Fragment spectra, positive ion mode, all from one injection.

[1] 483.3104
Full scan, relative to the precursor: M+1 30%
119.0857 / 100% C9H11+
105.0703 / 92% C8H9+
159.1170 / 91% C12H15+
91.0548 / 75% C7H7+
95.0861 / 58% C7H11+
145.1008 / 52%
93.0705 / 51% C7H9+
67.0550 / 49% C5H7+
55.0552 / 45% C4H7+
79.0551 / 41% C6H7+
131.0858 / 36% C10H11+
143.0854 / 35% C11H11+
142.0779 / 35% C11H10+•
133.1014 / 34% C10H13+
81.0705 / 34% C6H9+
107.0859 / 32% C8H11+
157.1013 / 30% C12H13+
121.1014 / 27% C9H13+
Result: Composition C30H43O5+; not identified further. (p = 0.99). Eluted at 6.0 min. Energy setting: 60.

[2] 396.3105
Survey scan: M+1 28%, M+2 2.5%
96.0449 / 100% C5H6NO+
396.3105 / 27% C23H42NO4+ (precursor)
55.0551 / 10% C4H7+
69.0707 / 5% C5H9+
68.0503 / 4% C4H6N+
57.0343 / 4%
81.0705 / 3%
57.0708 / 3%
67.0551 / 3%
83.0862 / 2%
79.0551 / 1%
Result: Composition C23H42NO4+; not identified further. (p = 0.99). Eluted at 6.0 min. Energy setting: 60.

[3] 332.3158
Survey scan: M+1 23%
74.0608 / 100% C3H8NO+
55.0551 / 11% C4H7+
332.3152 / 10% C19H42NO3+ (precursor)
56.0504 / 9% C3H6N+
314.3046 / 7%
69.0707 / 7% C5H9+
56.9657 / 4%
57.0707 / 2%
91.0545 / 2%
67.0551 / 2%
92.0710 / 2%
81.0708 / 2%
83.0862 / 1%
71.0858 / 1%
104.0705 / 1%
105.0700 / 1%
204.8589 / 1%
Result: C19H42NO3+; most likely C19H41NO3 as [M+H]+. No structure assigned. (p = 0.96). Eluted at 6.1 min. Energy setting: 60.

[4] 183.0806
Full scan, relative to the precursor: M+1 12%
105.0340 / 100% C7H5O+ (C6H6 lost)
95.0497 / 54% C6H7O+ (C7H4 lost)
53.0395 / 16% C4H5+ (C9H6O lost)
183.0806 / 9% C13H11O+ (precursor)
77.0393 / 6% C6H5+ (C7H6O lost)
106.0372 / 3%
51.0238 / 3%
59.9311 / 2%
118.9676 / 2%
81.0341 / 2%
96.0530 / 1%
Result: Composition C13H11O+; not identified further. Likely class: Benzene and substituted derivatives. (p = 1.00). Eluted at 6.8 min. Energy setting: 60.

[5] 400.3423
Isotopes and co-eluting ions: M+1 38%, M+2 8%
85.0291 / 100% C4H5O2+
60.0818 / 10% C3H10N+
400.3408 / 8% C23H46NO4+ (precursor)
57.0344 / 5% C3H5O+
57.0708 / 3%
55.0551 / 3%
341.2694 / 3%
95.0860 / 3%
84.0814 / 2%
67.0550 / 2%
81.0705 / 2%
91.0548 / 1%
69.0708 / 1%
144.1020 / 1%
Result: Composition C23H46NO4+; not identified further. Likely class: Fatty Acyls. (p = 1.00). Eluted at 7.0 min. Energy setting: 60.

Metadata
Source: Rattus norvegicus
Instrument: Thermo Q Exactive Orbitrap
Preparation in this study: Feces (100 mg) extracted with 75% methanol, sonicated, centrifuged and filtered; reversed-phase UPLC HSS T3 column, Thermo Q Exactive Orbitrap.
Run details: treatment: Rhododendron molle extract; time: 2 weeks; material: feces; health: CCl4-induced liver fibrosis; dose: 0.07875 g/kg body weight
Project: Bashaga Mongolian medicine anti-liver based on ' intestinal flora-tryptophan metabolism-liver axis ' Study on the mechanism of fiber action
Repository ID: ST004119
